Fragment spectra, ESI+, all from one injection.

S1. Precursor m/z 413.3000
strong (>30%): 81.0700 [C6H9+] 93.0702 [C7H9+] 95.0856 [C7H11+] 107.0854 [C8H11+] 109.1012 [C8H13+] 119.0855 [C9H11+] 121.1013 [C9H13+] 133.1009 [C10H13+] 147.1168 [C11H15+] 149.1325 [C11H17+] 161.1328 [C12H17+] 163.1480 [C12H19+] 175.1482 [C13H19+] 395.2910 [C22H39N2O4+ (H2O lost)]
Call: The ion is best explained as C22H41N2O5+. RT = 4.6 min

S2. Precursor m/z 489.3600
strong (>30%): 81.0699 [C6H9+] 95.0855 [C7H11+] 107.0855 [C8H11+] 109.1013 [C8H13+] 119.0856 [C9H11+] 121.1010 [C9H13+] 133.1015 [C10H13+] 135.1169 [C10H15+] 147.1172 [C11H15+] 149.1330 [C11H17+] 159.1169 [C12H15+] 161.1327 [C12H17+] 173.1326 [C13H17+] 189.1631 [C14H21+]
Call: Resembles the [M+H]+ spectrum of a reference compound (CC(C(O)C=CC(C)(C)O)C1CCC2(C)C3C(=O)C=C4C(CCC(O)C4(C)C)C3(C)CCC12C, m/z 473.3625); the precursor differs by +O. That gives C30H48O5 ([M+H]+). Likely change: an extra oxygen (hydroxylated or oxidized form). Treat the relationship as a lead only. RT = 4.6 min

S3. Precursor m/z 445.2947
strong (>30%): 133.1011 [C10H13+] 285.1844 [C19H25O2+]
medium (5-30%): 81.0700 [C6H9+] 95.0856 [C7H11+] 107.0858 [C8H11+] 109.1012 [C8H13+] 147.1167 [C11H15+] 159.1169 [C12H15+] 161.1327 [C12H17+] 267.1735 [C19H23O+] 269.1894 [C19H25O+] 286.1874 427.2792 445.2991 [precursor]
Call: Ion formula C27H41O5+; adduct and structure open. (p = 0.99). RT = 4.7 min

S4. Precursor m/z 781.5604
strong (>30%): 309.2571 [C23H33+] 355.2634 [C24H35O2+] 373.2737 [C24H37O3+]
medium (5-30%): 145.1013 [C11H13+] 147.1172 [C11H15+] 149.1321 [C11H17+] 215.1801 [C16H23+] 310.2596 319.2423 [C24H31+] 337.2522 [C24H33O+] 338.2552 356.2666 374.2768 391.2849 [C24H39O4+]
Call: Ion formula C48H77O8+; adduct and structure open. Class: Steroids and steroid derivatives. (p = 1.00). RT = 4.8 min

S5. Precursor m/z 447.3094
strong (>30%): 81.0702 [C6H9+] 95.0857 [C7H11+] 168.0661 269.1904 [C19H25O+] 271.2050 [C19H27O+] 287.2004 [C19H27O2+]
medium (5-30%): 107.0857 [C8H11+] 109.1011 [C8H13+] 121.1013 [C9H13+] 159.1171 [C12H15+] 251.1800 253.1954 [C19H25+] 270.1940 272.2098
Call: Ion formula C27H43O5+; adduct and structure open. (p = 0.96). RT = 4.9 min

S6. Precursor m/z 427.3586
strong (>30%): 81.0701 [C6H9+] 95.0856 [C7H11+] 107.0856 [C8H11+] 109.1013 [C8H13+] 119.0858 [C9H11+] 121.1014 [C9H13+] 133.1013 [C10H13+] 135.1169 [C10H15+] 147.1170 [C11H15+] 159.1171 [C12H15+] 161.1327 [C12H17+] 175.1485 [C13H19+] 201.1638 [C15H21+] 219.1747 [C15H23O+]
Call: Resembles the [M+H-H2O]+ spectrum of 24(S)-hydroxycholesterol (CC(C)C(O)CCC(C)C1CCC2C3CC=C4CC(O)CCC4(C)C3CCC12C, m/z 385.3465); the precursor differs by +C2H2O. That gives C29H47O2+. The link is tentative. RT = 5.1 min

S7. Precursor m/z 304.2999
strong (>30%): 91.0543 [C7H7+] 304.2993 [precursor]
medium (5-30%): 58.0656 [C3H8N+] 212.2374 [C14H30N+ (C7H8 lost)]
weak (<5%): 92.0576 213.2409
Call: Ion formula C21H38N+; adduct and structure open. Class: Benzene and substituted derivatives. (p = 1.00). RT = 5.1 min

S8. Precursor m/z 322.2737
strong (>30%): 62.0605 [C2H8NO+]
medium (5-30%): 57.0705 [C4H9+] 67.0547 [C5H7+] 69.0703 [C5H9+] 81.0701 [C6H9+] 83.0858 [C6H11+] 95.0856 [C7H11+] 97.1012 [C7H13+] 107.0856 [C8H11+] 109.1012 [C8H13+] 121.1014 [C9H13+] 123.1171 [C9H15+] 135.1168 [C10H15+] 263.2368 [C18H31O+ (C2H5NO lost)]
Call: NAE 18:3, C20H35NO2, [M+H]+; N-acylethanolamine by its class-specific fragments. Double-bond position and branching are not determined. RT = 5.3 min

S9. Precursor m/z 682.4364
strong (>30%): 61.0289 [C2H5O2+] 85.0286 [C4H5O2+] 91.0391 [C3H7O3+] 95.0856 [C7H11+] 97.0285 [C5H5O2+] 97.1013 [C7H13+] 127.0390 [C6H7O3+] 145.0497 [C6H9O4+] 163.0601 [C6H11O5+]
medium (5-30%): 73.0287 [C3H5O2+] 75.0443 [C3H7O2+] 81.0701 [C6H9+] 83.0857 [C6H11+] 109.1013 [C8H13+]
Call: Likely formula C33H60O13 ([M+NH4]+, ion C33H64NO13+). (p = 0.91). RT = 5.3 min

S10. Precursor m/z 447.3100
strong (>30%): 147.1170 [C11H15+] 255.2108 [C19H27+] 273.2210 [C19H29O+] 287.2006 [C19H27O2+]
medium (5-30%): 81.0702 [C6H9+] 95.0856 [C7H11+] 109.1014 [C8H13+] 121.1013 [C9H13+] 151.0757 [C9H11O2+] 159.1173 [C12H15+] 161.1325 [C12H17+] 256.2143 274.2247 447.3086 [precursor]
Call: Ion formula C27H43O5+; adduct and structure open. (p = 1.00). RT = 5.3 min

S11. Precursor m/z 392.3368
strong (>30%): 73.0287 [C3H5O2+] 89.0598 151.0968 [C6H15O4+]
medium (5-30%): 57.0704 [C4H9+] 71.0858 [C5H11+] 85.1013 [C6H13+] 133.0862 149.0237 179.0919 [C7H15O5+]
Call: Tentative composition C21H46NO5+. (p = 0.76). RT = 5.8 min

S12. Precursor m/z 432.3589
strong (>30%): 151.0755 [C9H11O2+] 191.1071 [C12H15O2+] 414.3496 [C26H44N3O+ (H2O lost)]
medium (5-30%): 69.0702 [C5H9+] 81.0703 [C6H9+] 83.0859 [C6H11+] 133.9750 150.0674 [C9H10O2+•] 152.0807 169.0253 177.0913 [C11H13O2+] 415.3526 432.3593 [precursor]
weak (<5%): 91.9244
Call: Formula C26H45N3O2 ([M+H]+), rings plus double bonds: 6. No structure assigned. RT = 5.8 min

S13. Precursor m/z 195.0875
strong (>30%): 89.0598 135.0443 135.0660 [C6H7N4+ (C2H4O2 lost)] 136.0869 [C7H10N3+ (CHNO2 lost)] 152.0818 [C7H10N3O+ (HNCO lost)] 153.0772 [C6H9N4O+ (C2H2O lost)] 195.0883 [precursor]
medium (5-30%): 58.0657 [C3H8N+] 135.0913 136.0498 137.0709 [C7H9N2O+ (CH2N2O lost)] 152.1181 154.0975 178.0979
Call: Ion formula C8H11N4O2+; adduct and structure open. (p = 0.92). RT = 7.2 min

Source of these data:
Organism: Mus musculus
Instrument: Q Exactive
Preparation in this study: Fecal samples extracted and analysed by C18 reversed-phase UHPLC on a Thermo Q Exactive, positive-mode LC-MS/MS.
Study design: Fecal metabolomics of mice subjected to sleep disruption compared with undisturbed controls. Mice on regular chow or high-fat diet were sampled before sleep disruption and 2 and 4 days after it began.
Latitude and longitude as deposited: 42.06 N, 87.67 W
Medium: regular chow diet
Time: day 4 of sleep disruption
Method: C18 RP UHPLC, Q Exactive, positive mode
Strain: C57BL/6N
Material: feces
Treatment: sleep disruption
Dataset: ONR MouseStudy
Accession: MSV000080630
